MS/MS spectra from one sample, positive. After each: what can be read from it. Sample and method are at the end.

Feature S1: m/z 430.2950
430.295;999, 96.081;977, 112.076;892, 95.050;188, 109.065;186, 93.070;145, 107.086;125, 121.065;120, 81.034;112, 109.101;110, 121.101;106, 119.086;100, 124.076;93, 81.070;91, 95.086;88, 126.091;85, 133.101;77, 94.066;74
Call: Composition C26H40NO4+; not identified further. Retention 8.3 min.
Annotated peaks: 81.034 C5H5O+; 81.070 C6H9+; 93.070 C7H9+; 94.066 C6H8N+; 95.050 C6H7O+; 95.086 C7H11+; 96.081 C6H10N+; 107.086 C8H11+; 109.065 C7H9O+; 109.101 C8H13+; 112.076 C6H10NO+; 119.086 C9H11+; 121.065 C8H9O+; 124.076 C7H10NO+; 126.091 C7H12NO+; 430.295 precursor

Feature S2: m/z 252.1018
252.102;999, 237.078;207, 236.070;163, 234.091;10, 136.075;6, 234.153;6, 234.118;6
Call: Ion C16H14NO2+, likely [M+H]+ of C16H13NO2; structure open. Retention 8.3 min.
Annotated peaks: 234.091 C16H12NO+ loss of H2O; 236.070 C15H10NO2+ loss of CH4; 237.078 C15H11NO2+•; 252.102 precursor
Possible structures for C16H13NO2 [M+H]+ (probability): 3-O-Methylviridicatin, COc1c(-c2ccccc2)c2ccccc2[nH]c1=O 0.45; something else 0.55

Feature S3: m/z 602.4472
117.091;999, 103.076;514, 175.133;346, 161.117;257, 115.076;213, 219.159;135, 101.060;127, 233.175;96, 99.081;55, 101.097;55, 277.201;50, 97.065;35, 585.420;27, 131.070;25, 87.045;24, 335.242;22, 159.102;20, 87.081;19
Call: Ion C29H64NO11+, likely [M+NH4]+ of C29H60O11; structure open. Retention 8.3 min.
Annotated peaks: 99.081 C6H11O+; 101.060 C5H9O2+; 101.097 C6H13O+; 103.076 C5H11O2+; 115.076 C6H11O2+; 117.091 C6H13O2+; 161.117 C8H17O3+; 175.133 C9H19O3+; 219.159 C11H23O4+; 233.175 C12H25O4+; 277.201 C14H29O5+

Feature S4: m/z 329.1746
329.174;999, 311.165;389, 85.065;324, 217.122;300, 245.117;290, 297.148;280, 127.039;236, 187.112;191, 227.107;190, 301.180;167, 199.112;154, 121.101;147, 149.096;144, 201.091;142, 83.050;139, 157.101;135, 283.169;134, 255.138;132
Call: Composition C20H25O4+; not identified further. Retention 8.3 min.
Annotated peaks: 83.050 C5H7O+; 85.065 C5H9O+; 127.039 C6H7O3+; 157.101 C12H13+; 187.112 C13H15O+; 199.112 C14H15O+; 201.091 C13H13O2+; 217.122 C14H17O2+; 227.107 C15H15O2+; 245.117 C15H17O3+ loss of C5H8O; 255.138 C17H19O2+ loss of C3H6O2; 283.169 C19H23O2+ loss of CH2O2; 297.148 C19H21O3+ loss of CH4O; 301.180 C19H25O3+ loss of CO; 311.165 C20H23O3+ loss of H2O; 329.174 precursor

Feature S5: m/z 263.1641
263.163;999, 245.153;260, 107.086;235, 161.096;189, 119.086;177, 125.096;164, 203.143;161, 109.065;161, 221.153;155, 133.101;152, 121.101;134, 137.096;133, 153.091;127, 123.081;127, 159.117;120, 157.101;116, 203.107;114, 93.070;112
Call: Composition C16H23O3+; not identified further. Retention 8.4 min.
Annotated peaks: 93.070 C7H9+; 107.086 C8H11+; 109.065 C7H9O+; 119.086 C9H11+; 125.096 C8H13O+; 137.096 C9H13O+; 153.091 C9H13O2+; 157.101 C12H13+; 159.117 C12H15+; 161.096 C11H13O+; 203.107 C13H15O2+ loss of C3H8O; 203.143 C14H19O+ loss of C2H4O2; 221.153 C14H21O2+ loss of C2H2O; 245.153 C16H21O2+ loss of H2O; 263.163 precursor

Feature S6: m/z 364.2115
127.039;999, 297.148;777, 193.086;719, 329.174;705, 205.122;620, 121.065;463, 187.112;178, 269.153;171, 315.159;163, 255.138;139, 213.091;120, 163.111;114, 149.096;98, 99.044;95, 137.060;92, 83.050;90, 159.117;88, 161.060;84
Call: Composition C20H30NO5+; not identified further. Retention 8.4 min.
Annotated peaks: 83.050 C5H7O+; 99.044 C5H7O2+; 121.065 C8H9O+; 127.039 C6H7O3+; 137.060 C8H9O2+; 159.117 C12H15+; 161.060 C10H9O2+; 163.111 C11H15O+; 187.112 C13H15O+; 193.086 C11H13O3+; 205.122 C13H17O2+; 255.138 C17H19O2+; 269.153 C18H21O2+ loss of C2H9NO3; 297.148 C19H21O3+ loss of CH9NO2; 315.159 C19H23O4+ loss of CH7NO; 329.174 C20H25O4+ loss of H2O + NH3

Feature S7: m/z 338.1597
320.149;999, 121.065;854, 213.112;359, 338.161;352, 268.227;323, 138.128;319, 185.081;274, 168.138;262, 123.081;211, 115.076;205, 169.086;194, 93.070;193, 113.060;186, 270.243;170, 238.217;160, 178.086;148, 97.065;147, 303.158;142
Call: Ion C17H24NO6+, likely [M+H]+ of C17H23NO6; structure open. Retention 8.4 min.
Annotated peaks: 93.070 C7H9+; 97.065 C6H9O+; 113.060 C6H9O2+; 115.076 C6H11O2+; 121.065 C8H9O+; 138.128 C9H16N+; 168.138 C10H18NO+; 169.086 C9H13O3+; 178.086 C10H12NO2+; 185.081 C9H13O4+; 213.112 C11H17O4+; 320.149 C17H22NO5+ loss of H2O; 338.161 precursor

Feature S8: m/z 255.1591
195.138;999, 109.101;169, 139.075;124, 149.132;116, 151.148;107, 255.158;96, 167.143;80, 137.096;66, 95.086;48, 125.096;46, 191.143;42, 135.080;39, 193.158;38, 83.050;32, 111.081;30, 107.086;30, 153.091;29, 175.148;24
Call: Ion C14H23O4+, likely [M+H]+ of C14H22O4; structure open. Retention 8.5 min.
Annotated peaks: 95.086 C7H11+; 109.101 C8H13+; 125.096 C8H13O+; 137.096 C9H13O+; 139.075 C8H11O2+; 149.132 C11H17+; 151.148 C11H19+; 167.143 C11H19O+ loss of C3H4O3; 191.143 C13H19O+ loss of CH2O2 + H2O; 195.138 C12H19O2+ loss of C2H4O2; 255.158 precursor

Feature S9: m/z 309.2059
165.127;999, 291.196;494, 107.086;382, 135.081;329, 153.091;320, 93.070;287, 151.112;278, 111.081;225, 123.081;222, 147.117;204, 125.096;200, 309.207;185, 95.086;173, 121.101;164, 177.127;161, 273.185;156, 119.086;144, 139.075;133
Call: Composition C18H29O4+; not identified further. Retention 8.5 min.
Annotated peaks: 93.070 C7H9+; 95.086 C7H11+; 107.086 C8H11+; 111.081 C7H11O+; 119.086 C9H11+; 125.096 C8H13O+; 139.075 C8H11O2+; 147.117 C11H15+; 151.112 C10H15O+; 153.091 C9H13O2+; 165.127 C11H17O+; 177.127 C12H17O+; 273.185 C18H25O2+ loss of 2 H2O; 291.196 C18H27O3+ loss of H2O; 309.207 precursor

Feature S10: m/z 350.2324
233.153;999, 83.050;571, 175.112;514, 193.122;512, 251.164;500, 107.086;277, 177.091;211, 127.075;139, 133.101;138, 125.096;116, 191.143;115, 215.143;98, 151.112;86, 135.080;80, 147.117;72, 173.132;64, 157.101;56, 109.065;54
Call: Composition C20H32NO4+; not identified further. Retention 8.5 min.
Annotated peaks: 83.050 C5H7O+; 107.086 C8H11+; 109.065 C7H9O+; 125.096 C8H13O+; 127.075 C7H11O2+; 147.117 C11H15+; 151.112 C10H15O+; 157.101 C12H13+; 173.132 C13H17+; 175.112 C12H15O+; 177.091 C11H13O2+; 191.143 C13H19O+; 193.122 C12H17O2+; 215.143 C15H19O+; 233.153 C15H21O2+; 251.164 C15H23O3+ loss of C5H9NO

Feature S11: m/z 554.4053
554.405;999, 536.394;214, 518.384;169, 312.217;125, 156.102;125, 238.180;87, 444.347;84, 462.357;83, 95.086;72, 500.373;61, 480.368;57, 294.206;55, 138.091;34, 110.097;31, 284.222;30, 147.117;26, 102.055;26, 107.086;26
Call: Ion C31H56NO7+, likely [M+H]+ of C31H55NO7; structure open. Retention 8.5 min.
Annotated peaks: 95.086 C7H11+; 102.055 C4H8NO2+; 107.086 C8H11+; 110.097 C7H12N+; 138.091 C8H12NO+; 147.117 C11H15+; 156.102 C8H14NO2+; 238.180 C14H24NO2+; 284.222 C16H30NO3+; 294.206 C17H28NO3+; 312.217 C17H30NO4+; 444.347 C28H46NO3+; 462.357 C28H48NO4+ loss of C3H8O3; 480.368 C28H50NO5+ loss of C3H6O2; 500.373 C31H50NO4+ loss of 3 H2O; 518.384 C31H52NO5+ loss of 2 H2O; 536.394 C31H54NO6+ loss of H2O; 554.405 precursor

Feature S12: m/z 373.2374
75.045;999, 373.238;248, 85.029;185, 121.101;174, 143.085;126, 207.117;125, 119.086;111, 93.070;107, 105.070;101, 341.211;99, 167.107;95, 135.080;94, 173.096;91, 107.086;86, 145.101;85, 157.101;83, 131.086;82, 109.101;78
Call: Composition C23H33O4+; not identified further. Retention 8.5 min.
Annotated peaks: 75.045 C3H7O2+; 85.029 C4H5O2+; 93.070 C7H9+; 105.070 C8H9+; 107.086 C8H11+; 109.101 C8H13+; 119.086 C9H11+; 131.086 C10H11+; 143.085 C11H11+; 157.101 C12H13+; 167.107 C10H15O2+; 173.096 C12H13O+; 341.211 C22H29O3+ loss of CH4O; 373.238 precursor

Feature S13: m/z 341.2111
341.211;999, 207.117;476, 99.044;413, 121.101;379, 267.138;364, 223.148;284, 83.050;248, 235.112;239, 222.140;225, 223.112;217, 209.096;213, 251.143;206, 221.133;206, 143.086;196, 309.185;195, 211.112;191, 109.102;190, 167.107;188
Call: Composition C22H29O3+; not identified further. Retention 8.5 min.
Annotated peaks: 83.050 C5H7O+; 99.044 C5H7O2+; 109.102 C8H13+; 143.086 C11H11+; 167.107 C10H15O2+; 207.117 C16H15+; 209.096 C15H13O+; 211.112 C15H15O+; 221.133 C17H17+; 222.140 C17H18+•; 223.112 C16H15O+; 223.148 C17H19+; 251.143 C18H19O+ loss of C4H10O2; 267.138 C18H19O2+ loss of C4H10O; 309.185 C21H25O2+ loss of CH4O; 341.211 precursor

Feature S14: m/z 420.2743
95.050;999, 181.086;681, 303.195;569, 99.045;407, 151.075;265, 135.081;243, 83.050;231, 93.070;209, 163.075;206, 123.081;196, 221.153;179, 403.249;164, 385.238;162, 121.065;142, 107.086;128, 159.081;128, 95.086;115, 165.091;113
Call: Ion C24H38NO5+, likely [M+NH4]+ of C24H34O5; structure open. Retention 8.5 min.
Annotated peaks: 83.050 C5H7O+; 93.070 C7H9+; 95.050 C6H7O+; 95.086 C7H11+; 99.045 C5H7O2+; 107.086 C8H11+; 121.065 C8H9O+; 151.075 C9H11O2+; 159.081 C11H11O+; 163.075 C10H11O2+; 165.091 C10H13O2+; 181.086 C10H13O3+; 221.153 C14H21O2+; 303.195 C19H27O3+; 385.238 C24H33O4+ loss of H2O + NH3; 403.249 C24H35O5+ loss of NH3

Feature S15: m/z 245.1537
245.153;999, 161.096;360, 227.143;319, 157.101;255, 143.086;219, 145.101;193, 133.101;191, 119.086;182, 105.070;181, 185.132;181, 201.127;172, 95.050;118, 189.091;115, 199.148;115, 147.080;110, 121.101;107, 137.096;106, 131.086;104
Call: Composition C16H21O2+; not identified further. Retention 8.5 min.
Annotated peaks: 95.050 C6H7O+; 105.070 C8H9+; 119.086 C9H11+; 131.086 C10H11+; 137.096 C9H13O+; 143.086 C11H11+; 147.080 C10H11O+ loss of C6H10O; 157.101 C12H13+ loss of C4H8O2; 161.096 C11H13O+ loss of C5H8O; 185.132 C14H17+ loss of C2H4O2; 189.091 C12H13O2+ loss of C4H8; 199.148 C15H19+ loss of CH2O2; 201.127 C14H17O+ loss of C2H4O; 227.143 C16H19O+ loss of H2O; 245.153 precursor

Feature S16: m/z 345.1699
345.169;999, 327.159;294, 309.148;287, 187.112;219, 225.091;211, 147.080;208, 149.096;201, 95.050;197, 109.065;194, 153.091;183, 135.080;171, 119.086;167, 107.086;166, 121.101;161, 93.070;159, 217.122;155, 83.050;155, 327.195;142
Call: Composition C20H25O5+; not identified further. Retention 8.5 min.
Annotated peaks: 83.050 C5H7O+; 93.070 C7H9+; 95.050 C6H7O+; 107.086 C8H11+; 109.065 C7H9O+; 119.086 C9H11+; 147.080 C10H11O+; 153.091 C9H13O2+; 187.112 C13H15O+; 217.122 C14H17O2+; 225.091 C15H13O2+; 309.148 C20H21O3+ loss of 2 H2O; 327.159 C20H23O4+ loss of H2O; 345.169 precursor

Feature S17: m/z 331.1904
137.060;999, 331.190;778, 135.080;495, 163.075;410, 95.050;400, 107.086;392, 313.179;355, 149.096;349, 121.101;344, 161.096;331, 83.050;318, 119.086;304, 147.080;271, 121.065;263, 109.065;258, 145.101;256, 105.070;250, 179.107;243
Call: Composition C20H27O4+; not identified further. Retention 8.6 min.
Annotated peaks: 83.050 C5H7O+; 95.050 C6H7O+; 105.070 C8H9+; 107.086 C8H11+; 109.065 C7H9O+; 119.086 C9H11+; 121.065 C8H9O+; 137.060 C8H9O2+; 147.080 C10H11O+; 161.096 C11H13O+; 163.075 C10H11O2+; 179.107 C11H15O2+; 313.179 C20H25O3+ loss of H2O; 331.190 precursor

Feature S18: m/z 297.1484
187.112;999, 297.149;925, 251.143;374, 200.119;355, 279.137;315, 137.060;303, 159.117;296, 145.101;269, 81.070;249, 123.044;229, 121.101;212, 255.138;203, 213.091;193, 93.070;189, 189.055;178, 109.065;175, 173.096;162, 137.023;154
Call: Composition C19H21O3+; not identified further. Retention 8.6 min.
Annotated peaks: 81.070 C6H9+; 93.070 C7H9+; 109.065 C7H9O+; 123.044 C7H7O2+; 137.023 C7H5O3+; 137.060 C8H9O2+; 159.117 C12H15+; 173.096 C12H13O+; 187.112 C13H15O+; 189.055 C11H9O3+; 200.119 C14H16O+•; 213.091 C14H13O2+ loss of C5H8O; 251.143 C18H19O+ loss of CH2O2; 255.138 C17H19O2+ loss of C2H2O; 279.137 C19H19O2+ loss of H2O; 297.149 precursor

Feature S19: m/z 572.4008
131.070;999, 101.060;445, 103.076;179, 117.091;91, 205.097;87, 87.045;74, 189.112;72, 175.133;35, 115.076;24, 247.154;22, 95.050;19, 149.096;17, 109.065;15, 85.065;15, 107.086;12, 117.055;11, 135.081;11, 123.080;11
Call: Ion C27H58NO11+, likely [M+NH4]+ of C27H54O11; structure open. Class: Organooxygen compounds. Retention 8.6 min.
Annotated peaks: 87.045 C4H7O2+; 101.060 C5H9O2+; 103.076 C5H11O2+; 117.091 C6H13O2+; 131.070 C6H11O3+; 189.112 C9H17O4+

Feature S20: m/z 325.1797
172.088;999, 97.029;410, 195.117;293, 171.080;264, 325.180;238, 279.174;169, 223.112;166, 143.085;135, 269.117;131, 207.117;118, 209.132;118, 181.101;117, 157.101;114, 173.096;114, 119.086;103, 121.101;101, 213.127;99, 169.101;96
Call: Composition C21H25O3+; not identified further. Retention 8.6 min.
Annotated peaks: 97.029 C5H5O2+; 119.086 C9H11+; 143.085 C11H11+; 157.101 C12H13+; 169.101 C13H13+; 171.080 C12H11O+; 172.088 C12H12O+•; 173.096 C12H13O+; 181.101 C14H13+; 195.117 C15H15+; 207.117 C16H15+; 209.132 C16H17+; 213.127 C15H17O+; 223.112 C16H15O+; 269.117 C17H17O3+ loss of C4H8; 279.174 C20H23O+ loss of CH2O2; 325.180 precursor

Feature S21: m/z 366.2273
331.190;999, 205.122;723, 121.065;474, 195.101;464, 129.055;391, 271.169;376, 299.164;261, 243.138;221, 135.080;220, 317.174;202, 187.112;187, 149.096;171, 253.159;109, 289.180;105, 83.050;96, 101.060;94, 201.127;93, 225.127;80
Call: Composition C20H32NO5+; not identified further. Retention 8.6 min.
Annotated peaks: 83.050 C5H7O+; 101.060 C5H9O2+; 121.065 C8H9O+; 129.055 C6H9O3+; 187.112 C13H15O+; 195.101 C11H15O3+; 201.127 C14H17O+; 205.122 C13H17O2+; 253.159 C18H21O+; 271.169 C18H23O2+ loss of C2H9NO3; 289.180 C18H25O3+ loss of C2H7NO2; 299.164 C19H23O3+ loss of CH9NO2; 317.174 C19H25O4+ loss of CH7NO; 331.190 C20H27O4+ loss of H2O + NH3

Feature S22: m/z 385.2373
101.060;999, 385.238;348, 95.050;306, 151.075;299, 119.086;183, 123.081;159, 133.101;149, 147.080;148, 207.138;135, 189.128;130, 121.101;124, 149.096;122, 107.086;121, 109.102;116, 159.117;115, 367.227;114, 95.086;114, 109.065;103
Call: Composition C24H33O4+; not identified further. Retention 8.6 min.
Annotated peaks: 95.050 C6H7O+; 95.086 C7H11+; 101.060 C5H9O2+; 107.086 C8H11+; 109.065 C7H9O+; 109.102 C8H13+; 119.086 C9H11+; 147.080 C10H11O+; 151.075 C9H11O2+; 159.117 C12H15+; 189.128 C13H17O+; 207.138 C13H19O2+; 367.227 C24H31O3+ loss of H2O; 385.238 precursor

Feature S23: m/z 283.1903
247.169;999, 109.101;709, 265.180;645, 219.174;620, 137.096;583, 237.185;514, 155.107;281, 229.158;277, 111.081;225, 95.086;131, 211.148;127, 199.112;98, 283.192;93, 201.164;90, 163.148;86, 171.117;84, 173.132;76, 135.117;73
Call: Composition C16H27O4+; not identified further. Retention 8.7 min.
Annotated peaks: 95.086 C7H11+; 109.101 C8H13+; 111.081 C7H11O+; 135.117 C10H15+; 137.096 C9H13O+; 155.107 C9H15O2+; 163.148 C12H19+; 171.117 C13H15+; 173.132 C13H17+; 199.112 C14H15O+ loss of C2H12O3; 201.164 C15H21+ loss of CH6O4; 211.148 C16H19+ loss of H8O4; 219.174 C15H23O+ loss of CH2O2 + H2O; 229.158 C16H21O+ loss of 3 H2O; 237.185 C15H25O2+ loss of CH2O2; 247.169 C16H23O2+ loss of 2 H2O; 265.180 C16H25O3+ loss of H2O; 283.192 precursor

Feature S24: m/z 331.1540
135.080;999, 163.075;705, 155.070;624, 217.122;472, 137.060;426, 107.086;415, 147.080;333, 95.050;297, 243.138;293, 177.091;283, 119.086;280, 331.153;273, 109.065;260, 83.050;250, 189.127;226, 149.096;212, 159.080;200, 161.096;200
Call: Composition C19H23O5+; not identified further. Retention 8.7 min.
Annotated peaks: 83.050 C5H7O+; 95.050 C6H7O+; 107.086 C8H11+; 109.065 C7H9O+; 119.086 C9H11+; 137.060 C8H9O2+; 147.080 C10H11O+; 155.070 C8H11O3+; 159.080 C11H11O+; 161.096 C11H13O+; 163.075 C10H11O2+; 177.091 C11H13O2+; 189.127 C13H17O+; 217.122 C14H17O2+; 243.138 C16H19O2+ loss of C3H4O3; 331.153 precursor

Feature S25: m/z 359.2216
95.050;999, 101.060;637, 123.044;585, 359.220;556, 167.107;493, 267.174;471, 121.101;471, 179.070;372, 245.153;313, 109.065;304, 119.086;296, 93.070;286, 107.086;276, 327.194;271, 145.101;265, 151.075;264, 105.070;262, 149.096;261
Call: Composition C22H31O4+; not identified further. Retention 8.7 min.
Annotated peaks: 93.070 C7H9+; 95.050 C6H7O+; 101.060 C5H9O2+; 105.070 C8H9+; 107.086 C8H11+; 109.065 C7H9O+; 119.086 C9H11+; 123.044 C7H7O2+; 151.075 C9H11O2+; 167.107 C10H15O2+; 179.070 C10H11O3+; 245.153 C16H21O2+; 267.174 C19H23O+ loss of C3H8O3; 359.220 precursor

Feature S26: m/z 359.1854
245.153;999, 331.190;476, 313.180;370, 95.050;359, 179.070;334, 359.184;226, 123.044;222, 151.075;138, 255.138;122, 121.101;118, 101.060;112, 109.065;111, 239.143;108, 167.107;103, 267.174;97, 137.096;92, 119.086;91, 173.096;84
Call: Composition C21H27O5+; not identified further. Retention 8.7 min.
Annotated peaks: 95.050 C6H7O+; 101.060 C5H9O2+; 109.065 C7H9O+; 119.086 C9H11+; 123.044 C7H7O2+; 137.096 C9H13O+; 151.075 C9H11O2+; 167.107 C10H15O2+; 173.096 C12H13O+; 179.070 C10H11O3+; 239.143 C17H19O+; 245.153 C16H21O2+; 255.138 C17H19O2+; 267.174 C19H23O+ loss of C2H4O4; 313.180 C20H25O3+ loss of CH2O2; 331.190 C20H27O4+ loss of CO; 359.184 precursor

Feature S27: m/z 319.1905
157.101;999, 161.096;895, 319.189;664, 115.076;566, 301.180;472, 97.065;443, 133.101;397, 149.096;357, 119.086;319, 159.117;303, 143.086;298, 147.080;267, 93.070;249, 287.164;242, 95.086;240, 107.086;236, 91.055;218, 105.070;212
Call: Composition C19H27O4+; not identified further. Retention 8.8 min.
Annotated peaks: 91.055 C7H7+; 93.070 C7H9+; 95.086 C7H11+; 97.065 C6H9O+; 105.070 C8H9+; 107.086 C8H11+; 115.076 C6H11O2+; 119.086 C9H11+; 143.086 C11H11+; 147.080 C10H11O+; 157.101 C12H13+; 159.117 C12H15+; 161.096 C11H13O+; 287.164 C18H23O3+ loss of CH4O; 301.180 C19H25O3+ loss of H2O; 319.189 precursor

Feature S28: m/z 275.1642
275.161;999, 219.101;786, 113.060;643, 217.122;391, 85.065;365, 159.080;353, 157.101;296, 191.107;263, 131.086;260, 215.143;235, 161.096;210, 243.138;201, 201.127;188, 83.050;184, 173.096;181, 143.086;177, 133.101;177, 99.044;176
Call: Not annotated. Retention 8.8 min.

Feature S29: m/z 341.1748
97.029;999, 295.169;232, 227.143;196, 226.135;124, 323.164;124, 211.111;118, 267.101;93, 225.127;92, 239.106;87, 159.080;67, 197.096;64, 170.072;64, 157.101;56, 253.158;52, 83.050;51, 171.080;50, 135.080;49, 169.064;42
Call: Composition C21H25O4+; not identified further. Retention 8.8 min.
Annotated peaks: 83.050 C5H7O+; 97.029 C5H5O2+; 157.101 C12H13+; 159.080 C11H11O+; 169.064 C12H9O+; 171.080 C12H11O+; 197.096 C14H13O+; 211.111 C15H15O+; 225.127 C16H17O+; 226.135 C16H18O+•; 227.143 C16H19O+; 239.106 C16H15O2+; 253.158 C18H21O+ loss of C3H4O3; 267.101 C17H15O3+ loss of C4H10O; 295.169 C20H23O2+ loss of CH2O2; 323.164 C21H23O3+ loss of H2O

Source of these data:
Organism listed for the study: Bacillariophyta
Acquired on: Q Exactive
Preparation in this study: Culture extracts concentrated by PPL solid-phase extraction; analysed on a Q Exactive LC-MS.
Extract: PPL solid-phase extraction
Project: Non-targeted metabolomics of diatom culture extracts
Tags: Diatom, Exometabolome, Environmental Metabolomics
